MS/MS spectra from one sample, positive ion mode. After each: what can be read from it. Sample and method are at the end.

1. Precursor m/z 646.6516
264.268 : 66 <C18H34N+>
266.283 : 69 <C18H36N+>
278.284 : 999 <C19H36N+>
279.287 : 66
296.295 : 144 <C19H38NO+>
368.389 : 24
616.638 : 33
628.637 : 111 <C43H82NO+>
629.641 : 28
646.648 : 549 <C43H84NO2+ precursor>
Annotation?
Ion C43H84NO2+, likely [M+H-H2O]+ of C43H85NO3; structure open. Likely class: Sphingolipids.

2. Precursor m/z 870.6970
86.096 : 23
184.073 : 852 <C5H15NO4P+>
870.694 : 999 <C50H97NO8P+ precursor>
What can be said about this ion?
The ion is C50H97NO8P+. Likely class: Glycerophospholipids.

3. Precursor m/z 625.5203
55.054 : 43 <C4H7+>
67.054 : 72 <C5H7+>
69.070 : 63 <C5H9+>
71.086 : 25 <C5H11+>
79.054 : 28 <C6H7+>
81.070 : 143 <C6H9+>
83.085 : 57 <C6H11+>
85.101 : 20 <C6H13+>
91.054 : 41 <C7H7+>
93.070 : 34 <C7H9+>
95.085 : 118 <C7H11+>
97.102 : 38 <C7H13+>
105.069 : 66 <C8H9+>
109.100 : 59
119.086 : 56 <C9H11+>
121.101 : 56 <C9H13+>
123.115 : 21
131.084 : 36
133.101 : 63 <C10H13+>
135.117 : 22 <C10H15+>
137.133 : 28 <C10H17+>
203.179 : 64 <C15H23+>
247.242 : 23 <C18H31+>
265.254 : 29
269.227 : 38
339.289 : 435 <C21H39O3+>
340.292 : 23
625.518 : 999 <C41H69O4+ precursor>
What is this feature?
Ion C41H69O4+, likely [M+H-H2O]+ of C41H70O5; structure open. Likely class: Glycerolipids.

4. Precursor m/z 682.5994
57.070 : 95 <C4H9+>
71.085 : 25
81.069 : 37
95.085 : 33
97.100 : 28
109.102 : 41 <C8H13+>
121.102 : 26
127.112 : 88 <C8H15O+>
135.117 : 47 <C10H15+>
183.173 : 36
201.148 : 29
383.315 : 999 <C23H43O4+>
384.319 : 74
409.332 : 165 <C25H45O4+>
411.347 : 141 <C25H47O4+>
412.347 : 26
437.361 : 285 <C27H49O4+>
438.368 : 27
439.378 : 134 <C27H51O4+>
465.393 : 896 <C29H53O4+>
466.397 : 118
467.410 : 76 <C29H55O4+>
493.425 : 233 <C31H57O4+>
495.439 : 78 <C31H59O4+>
521.456 : 587 <C33H61O4+>
522.458 : 93
549.484 : 41
682.601 : 24 <C41H80NO6+ precursor>
Annotation?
Level 3: TG 38:1 | C41H76O6 | [M+NH4]+.

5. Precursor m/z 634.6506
44.049 : 74 <C2H6N+>
57.070 : 22
69.070 : 47 <C5H9+>
81.069 : 29
83.086 : 37
97.101 : 36
109.100 : 33
184.907 : 23
266.284 : 999 <C18H36N+>
267.287 : 83
284.294 : 228 <C18H38NO+>
285.298 : 33
368.388 : 210 <C24H50NO+>
616.638 : 756 <C42H82NO+>
617.644 : 116
634.650 : 952 <C42H84NO2+ precursor>
Annotation?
The ion is C42H84NO2+.
Ranked candidates for C42H83NO2 [M+H]+: 30% N-[(E,2S,3R)-3-hydroxyoctadec-4-en-2-yl]tetracosanamide, CCCCCCCCCCCCCC=CC(O)C(C)NC(=O)CCCCCCCCCCCCCCCCCCCCCCC; 70% none of these

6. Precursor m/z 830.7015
184.073 : 999 <C5H15NO4P+>
185.078 : 44
830.699 : 743 <C48H97NO7P+ precursor>
What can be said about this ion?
Level 3: PC O-40:1 | C48H96NO7P | [M+H]+.

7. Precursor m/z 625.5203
55.054 : 37 <C4H7+>
57.070 : 30 <C4H9+>
67.054 : 55 <C5H7+>
69.070 : 48 <C5H9+>
79.054 : 39 <C6H7+>
81.070 : 85 <C6H9+>
83.086 : 53 <C6H11+>
91.054 : 43 <C7H7+>
93.069 : 58 <C7H9+>
95.085 : 136 <C7H11+>
97.064 : 25 <C6H9O+>
97.101 : 64 <C7H13+>
105.070 : 45 <C8H9+>
109.101 : 35 <C8H13+>
119.086 : 76 <C9H11+>
121.101 : 61 <C9H13+>
131.085 : 39 <C10H11+>
133.100 : 29 <C10H13+>
135.116 : 26 <C10H15+>
147.116 : 40 <C11H15+>
203.179 : 134 <C15H23+>
265.252 : 43 <C18H33O+>
269.227 : 36
339.289 : 435 <C21H39O3+>
340.294 : 34
341.304 : 39 <C21H41O3+>
393.299 : 48 <C24H41O4+>
625.518 : 999 <C41H69O4+ precursor>
Best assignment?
Ion C41H69O4+, likely [M+H-H2O]+ of C41H70O5; structure open. Likely class: Glycerolipids.

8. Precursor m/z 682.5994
43.054 : 30
71.050 : 21
71.085 : 25
81.069 : 34
83.085 : 27
85.101 : 39
95.086 : 23
97.100 : 21
265.253 : 43
369.352 : 85 <C27H45+>
381.301 : 112 <C23H41O4+>
383.315 : 883 <C23H43O4+>
384.318 : 65
409.330 : 999 <C25H45O4+>
410.334 : 84
577.518 : 596 <C37H69O4+>
578.521 : 95
605.554 : 31
682.593 : 26 <C41H80NO6+ precursor>
Identity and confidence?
Ion C41H80NO6+, likely [M+NH4]+ of C41H76O6; structure open. Likely class: Glycerolipids.

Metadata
Species: Homo sapiens
Acquired on: 6545 Q-TOF LC/MS
Dose: 25 uL injection
Title: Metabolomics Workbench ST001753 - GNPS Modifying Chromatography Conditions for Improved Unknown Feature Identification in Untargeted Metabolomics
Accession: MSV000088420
